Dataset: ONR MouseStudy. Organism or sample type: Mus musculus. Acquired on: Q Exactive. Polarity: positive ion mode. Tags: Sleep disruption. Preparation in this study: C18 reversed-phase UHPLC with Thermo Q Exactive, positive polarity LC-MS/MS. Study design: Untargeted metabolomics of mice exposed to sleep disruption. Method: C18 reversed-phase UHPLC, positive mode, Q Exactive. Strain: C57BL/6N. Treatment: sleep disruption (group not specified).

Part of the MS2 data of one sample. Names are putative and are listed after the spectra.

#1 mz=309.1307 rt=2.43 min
67.055; 8% (C5H7+),
95.085; 6% (C7H11+),
109.101; 25% (C8H13+),
155.107; 28% (C9H15O2+),
173.117; 60% (C9H17O3+),
205.048; 6% (C9H10NaO4+),
225.080; 5%,
229.143; 6%,
234.086; 18%,
269.069; 7%,
275.149; 41%,
287.080; 6%,
291.120; 5% (C14H20NaO5+ (loss of H2O)),
309.131; 100% (C14H22NaO6+ precursor)
#2 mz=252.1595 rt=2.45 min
55.055; 2%,
59.050; 2%,
69.070; 6% (C5H9+),
79.054; 2%,
81.070; 2%,
83.049; 2%,
93.070; 4% (C7H9+),
95.086; 3% (C7H11+),
96.044; 66% (C5H6NO+),
97.048; 3%,
97.065; 2%,
121.101; 2%,
139.112; 2%,
252.159; 100% (C14H22NO3+ precursor)
#3 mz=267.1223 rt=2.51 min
129.070; 5% (C10H9+),
131.085; 9% (C10H11+),
157.065; 4% (C11H9O+),
159.081; 20% (C11H11O+),
161.096; 5% (C11H13O+),
171.080; 4%,
187.075; 18% (C12H11O2+ (loss of C2H8O3)),
189.091; 8% (C12H13O2+ (loss of C2H6O3)),
204.078; 8%,
219.101; 5% (C13H15O3+ (loss of CH4O2)),
221.117; 3%,
231.102; 6% (C14H15O3+ (loss of 2 H2O)),
249.112; 100% (C14H17O4+ (loss of H2O)),
250.115; 18%
#4 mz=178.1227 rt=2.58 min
58.066; 19% (C3H8N+),
91.054; 17% (C7H7+ (loss of C4H9NO)),
95.049; 3% (C6H7O+ (loss of C5H9N)),
105.070; 5% (C8H9+ (loss of C3H7NO)),
117.070; 3% (C9H9+ (loss of C2H7NO)),
119.049; 50% (C8H7O+ (loss of C3H9N)),
119.086; 10% (C9H11+ (loss of C2H5NO)),
120.052; 4%,
133.101; 9%,
137.060; 2%,
143.085; 3% (C11H11+ (loss of H2O + NH3)),
147.044; 8%,
161.096; 9% (C11H13O+ (loss of NH3)),
178.123; 100% (C11H16NO+ precursor)
#5 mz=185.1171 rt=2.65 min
55.055; 15% (C4H7+),
71.049; 12% (C4H7O+),
79.054; 17% (C6H7+),
81.070; 23% (C6H9+),
83.049; 13% (C5H7O+),
84.960; 11%,
93.070; 31% (C7H9+ (loss of C3H8O3)),
101.060; 21% (C5H9O2+ (loss of C5H8O)),
107.086; 14% (C8H11+ (loss of C2H6O3)),
111.044; 19% (C6H7O2+ (loss of C4H10O)),
121.101; 100%,
139.112; 17% (C9H15O+ (loss of CH2O2)),
167.107; 45% (C10H15O2+ (loss of H2O)),
185.117; 28% (C10H17O3+ precursor)
#6 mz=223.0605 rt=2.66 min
99.044; 37% (C5H7O2+),
109.065; 15% (C7H9O+),
117.070; 14% (C9H9+),
119.049; 30% (C8H7O+),
121.065; 20% (C8H9O+),
145.065; 14% (C10H9O+ (loss of CH2O4)),
151.075; 67% (C9H11O2+ (loss of C2O3)),
175.075; 28%,
177.091; 17%,
179.070; 27% (C10H11O3+ (loss of CO2)),
193.086; 24%,
205.086; 24%,
208.037; 18%,
223.062; 100% (C11H11O5+ precursor)
#7 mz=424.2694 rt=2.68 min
91.054; 12% (C7H7+),
94.065; 11% (C6H8N+),
105.070; 10% (C8H9+),
147.044; 10% (C9H7O2+),
163.075; 11% (C10H11O2+),
167.070; 74% (C9H11O3+),
168.074; 10%,
193.086; 17% (C11H13O3+),
328.227; 11% (C21H30NO2+ (loss of C2H8O4)),
346.237; 11% (C21H32NO3+ (loss of C2H6O3)),
364.247; 8% (C21H34NO4+ (loss of C2H4O2)),
406.259; 58% (C23H36NO5+ (loss of H2O)),
407.261; 20%,
424.270; 100% (C23H38NO6+ precursor)
#8 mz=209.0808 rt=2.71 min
55.018; 97% (C3H3O+),
93.070; 11% (C7H9+),
103.054; 23% (C8H7+),
121.065; 35% (C8H9O+ (loss of C3H4O3)),
131.049; 21% (C9H7O+ (loss of C2H6O3)),
145.028; 40% (C9H5O2+ (loss of C2H8O2)),
149.060; 49% (C9H9O2+ (loss of C2H4O2)),
153.055; 16% (C8H9O3+ (piece *c1cc(OC)c(O)c(OC)c1)),
163.075; 12%,
177.055; 100% (C10H9O3+ feruloyl acylium),
178.058; 13%,
181.086; 14%,
191.070; 55% (C11H11O3+ (loss of H2O)),
209.081; 71% (C11H13O4+ precursor)
#9 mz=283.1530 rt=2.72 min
67.055; 32% (C5H7+),
79.054; 26% (C6H7+),
81.070; 30% (C6H9+),
93.070; 27% (C7H9+),
97.065; 26% (C6H9O+),
107.049; 53% (C7H7O+),
121.101; 43%,
135.117; 42% (C10H15+),
145.101; 50% (C11H13+),
163.112; 65% (C11H15O+),
173.096; 53% (C12H13O+),
191.107; 35% (C12H15O2+ (loss of C3H8O3)),
265.142; 26% (C15H21O4+ (loss of H2O)),
283.153; 100% (C15H23O5+ precursor)
#10 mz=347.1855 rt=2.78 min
81.070; 20% (C6H9+),
95.086; 19% (C7H11+),
107.086; 25% (C8H11+),
151.039; 35% (C8H7O3+),
159.081; 20% (C11H11O+),
241.159; 41% (C17H21O+),
255.175; 20% (C18H23O+ (loss of C2H4O4)),
263.127; 23% (C15H19O4+ (loss of C5H8O)),
265.161; 19%,
277.107; 20% (C15H17O5+ (loss of C5H10)),
283.169; 45% (C19H23O2+ (loss of CH2O2 + H2O)),
301.179; 37% (C19H25O3+ (loss of CH2O2)),
329.175; 28% (C20H25O4+ (loss of H2O)),
347.186; 100% (C20H27O5+ precursor)
#11 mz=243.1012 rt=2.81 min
71.049; 8% (C4H7O+),
72.045; 19%,
81.070; 8% (C6H9+),
91.054; 80% (C7H7+),
95.086; 9% (C7H11+),
105.034; 100% (C7H5O+),
133.101; 8%,
137.060; 26% (C8H9O2+),
151.039; 18% (C8H7O3+ (loss of C7H8)),
161.096; 17% (C11H13O+ (loss of C4H2O2)),
179.107; 15%,
189.091; 9% (C12H13O2+ (loss of C3H2O)),
198.185; 46%,
243.102; 25% (C15H15O3+ precursor)
#12 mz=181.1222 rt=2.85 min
55.018; 17% (C3H3O+),
67.055; 32% (C5H7+),
79.054; 27% (C6H7+),
81.070; 49% (C6H9+),
83.049; 21% (C5H7O+ (loss of C6H10O)),
93.070; 41% (C7H9+ (loss of C4H8O2)),
107.086; 22% (C8H11+ (loss of C3H6O2)),
111.080; 29% (C7H11O+ (loss of C4H6O)),
119.086; 17% (C9H11+ (loss of C2H6O2)),
121.101; 100%,
135.117; 42% (C10H15+ (loss of CH2O2)),
145.101; 30% (C11H13+ (loss of 2 H2O)),
163.112; 43% (C11H15O+ (loss of H2O)),
181.122; 29% (C11H17O2+ precursor)
#13 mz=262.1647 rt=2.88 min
79.054; 4% (C6H7+),
81.070; 4% (C6H9+),
93.070; 5% (C7H9+),
111.117; 5% (C8H15+),
119.086; 4% (C9H11+),
121.101; 24%,
135.117; 8% (C10H15+),
139.112; 17% (C9H15O+),
145.101; 5% (C11H13+),
163.112; 16% (C11H15O+ (loss of CH9NO4)),
181.122; 7% (C11H17O2+ (loss of CH7NO3)),
227.128; 20% (C12H19O4+ (loss of H2O + NH3)),
245.138; 100% (C12H21O5+ (loss of NH3)),
246.142; 15%
#14 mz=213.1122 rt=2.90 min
79.054; 12% (C6H7+),
81.070; 15% (C6H9+),
93.070; 26% (C7H9+),
107.086; 19% (C8H11+),
117.070; 23% (C9H9+ (loss of C2H8O4)),
121.101; 39%,
131.086; 51% (C10H11+ (loss of CH6O4)),
135.080; 12% (C9H11O+ (loss of C2H6O3)),
149.096; 100% (C10H13O+ (loss of CH2O2 + H2O)),
150.100; 12%,
159.081; 19% (C11H11O+ (loss of 3 H2O)),
177.091; 57% (C11H13O2+ (loss of 2 H2O)),
195.101; 12% (C11H15O3+ (loss of H2O)),
213.112; 56% (C11H17O4+ precursor)
#15 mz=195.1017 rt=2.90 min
79.054; 28% (C6H7+),
81.070; 28% (C6H9+),
91.054; 17% (C7H7+),
93.070; 53% (C7H9+),
95.049; 18% (C6H7O+),
107.085; 29% (C8H11+ (loss of C3H4O3)),
111.044; 34% (C6H7O2+ (loss of C5H8O)),
117.070; 35% (C9H9+ (loss of C2H6O3)),
121.101; 48%,
131.085; 100% (C10H11+ (loss of CH2O2 + H2O)),
135.080; 31% (C9H11O+ (loss of C2H4O2)),
149.096; 80% (C10H13O+ (loss of CH2O2)),
159.080; 39% (C11H11O+ (loss of 2 H2O)),
177.091; 83% (C11H13O2+ (loss of H2O))
#16 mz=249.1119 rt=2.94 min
129.070; 8% (C10H9+),
131.086; 13% (C10H11+),
143.086; 4% (C11H11+),
157.065; 6% (C11H9O+ (loss of C3H8O3)),
159.081; 26% (C11H11O+ (loss of C3H6O3)),
161.096; 9% (C11H13O+ (loss of C3H4O3)),
171.080; 5% (C12H11O+ (loss of C2H6O3)),
187.075; 19% (C12H11O2+ (loss of C2H6O2)),
189.091; 12% (C12H13O2+ (loss of C2H4O2)),
204.078; 9%,
216.078; 4%,
221.117; 6% (C13H17O3+ (loss of CO)),
231.102; 8% (C14H15O3+ (loss of H2O)),
249.112; 100% (C14H17O4+ precursor)
#17 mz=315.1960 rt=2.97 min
59.050; 34% (C3H7O+),
107.086; 26% (C8H11+),
149.096; 32% (C10H13O+),
155.086; 33% (C12H11+),
171.080; 29% (C12H11O+),
195.117; 37% (C15H15+),
211.148; 35% (C16H19+),
225.091; 83%,
227.143; 48% (C16H19O+ (loss of C4H8O2)),
251.180; 55% (C19H23+ (loss of CH2O2 + H2O)),
269.190; 100% (C19H25O+ (loss of CH2O2)),
296.221; 25%,
297.184; 36% (C20H25O2+ (loss of H2O)),
315.195; 93% (C20H27O3+ precursor)
#18 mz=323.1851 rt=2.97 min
81.070; 16% (C6H9+),
95.086; 20% (C7H11+),
107.086; 14% (C8H11+),
171.117; 14% (C13H15+),
213.128; 25% (C15H17O+),
215.143; 16% (C15H19O+),
231.138; 36% (C15H19O2+ (loss of C3H8O3)),
241.123; 16% (C16H17O2+ (loss of C2H10O3)),
259.133; 40% (C16H19O3+ (loss of C2H8O2)),
259.169; 16% (C17H23O2+ (loss of CH2O2 + H2O)),
277.143; 18% (C16H21O4+ (loss of C2H6O)),
287.163; 20% (C18H23O3+ (loss of 2 H2O)),
305.173; 34% (C18H25O4+ (loss of H2O)),
323.183; 100% (C18H27O5+ precursor)
#19 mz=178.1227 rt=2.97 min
55.018; 11% (C3H3O+),
58.066; 21% (C3H8N+),
91.054; 19% (C7H7+ (loss of C4H9NO)),
105.070; 7% (C8H9+ (loss of C3H7NO)),
119.049; 55% (C8H7O+ (loss of C3H9N)),
119.086; 8% (C9H11+ (loss of C2H5NO)),
124.046; 6%,
133.065; 6% (C9H9O+ (loss of C2H7N)),
133.101; 9%,
147.044; 23%,
149.060; 6%,
161.060; 13%,
161.096; 7% (C11H13O+ (loss of NH3)),
178.123; 100% (C11H16NO+ precursor)
#20 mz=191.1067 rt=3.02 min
67.055; 17% (C5H7+),
93.070; 17% (C7H9+ (loss of C5H6O2)),
107.086; 21% (C8H11+ (loss of C4H4O2)),
119.086; 16% (C9H11+ (loss of C3H4O2)),
121.101; 21%,
131.086; 25% (C10H11+ (loss of C2H4O2)),
135.117; 20% (C10H15+ (loss of C2O2)),
145.101; 45% (C11H13+ (loss of CH2O2)),
147.117; 12% (C11H15+ (loss of CO2)),
149.096; 16% (C10H13O+ (loss of C2H2O)),
163.112; 100% (C11H15O+ (loss of CO)),
164.115; 13%,
173.096; 39% (C12H13O+ (loss of H2O)),
191.107; 92% (C12H15O2+ precursor)

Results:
1 (309.1307): Likely formula C14H22O6 ([M+Na]+, ion C14H22NaO6+).
2 (252.1595): Likely formula C14H21NO3 ([M+H]+, ion C14H22NO3+).
3 (267.1223): Likely formula C14H18O5 ([M+H]+, ion C14H19O5+).
4 (178.1227): Composition C11H16NO+; not identified further.
Chance of each structure for C11H16NO [M]+: (2-formylphenyl)methyl-trimethylazanium, C[N+](C)(C)Cc1ccccc1C=O 0.16 | trimethyl(phenacyl)azanium, C[N+](C)(C)CC(=O)c1ccccc1 0.09 | (3-formylphenyl)methyl-trimethylazanium, C[N+](C)(C)Cc1cccc(C=O)c1 0.06 | other 0.69
5 (185.1171): Likely formula C10H16O3 ([M+H]+, ion C10H17O3+).
6 (223.0605): Likely formula C11H10O5 ([M+H]+, ion C11H11O5+).
Chance of each structure for C11H10O5 [M+H]+: Isofraxidin, COc1cc2ccc(=O)oc2c(OC)c1O 0.14 | Fraxidin, COc1cc2ccc(=O)oc2c(O)c1OC 0.05 | other 0.81
7 (424.2694): Composition C23H38NO6+; not identified further.
8 (209.0808): [M+H]+ of Sinapaldehyde (C11H12O4); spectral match. COc1cc(C=CC=O)cc(OC)c1O. Compound class: Phenols.
9 (283.1530): Composition C15H23O5+; not identified further.
10 (347.1855): Composition C20H27O5+; not identified further.
11 (243.1012): Likely formula C15H14O3 ([M+H]+, ion C15H15O3+).
12 (181.1222): Composition C11H17O2+; not identified further.
13 (262.1647): Likely formula C12H20O5 ([M+NH4]+, ion C12H24NO5+).
14 (213.1122): Composition C11H17O4+; not identified further.
15 (195.1017): Composition C11H15O3+; not identified further.
16 (249.1119): Composition C14H17O4+; not identified further.
17 (315.1960): Composition C20H27O3+; not identified further. Likely class: Prenol lipids.
Chance of each structure: CC(C)(O)c1ccc2c(c1)C(O)CC1C(C)(C(=O)O)CCCC21C as [M+H-H2O]+ 0.15 | CC(C)c1ccc2c(c1)C(=O)CC1C(C)(C(=O)O)CCCC21C as [M+H]+ 0.10 | other 0.75
18 (323.1851): Likely formula C18H26O5 ([M+H]+, ion C18H27O5+).
19 (178.1227): Composition C11H16NO+; not identified further.
Chance of each structure for C11H16NO [M]+: (2-formylphenyl)methyl-trimethylazanium, C[N+](C)(C)Cc1ccccc1C=O 0.16 | trimethyl(phenacyl)azanium, C[N+](C)(C)CC(=O)c1ccccc1 0.09 | (3-formylphenyl)methyl-trimethylazanium, C[N+](C)(C)Cc1cccc(C=O)c1 0.06 | other 0.69
20 (191.1067): Composition C12H15O2+; not identified further. May be an in-source fragment.
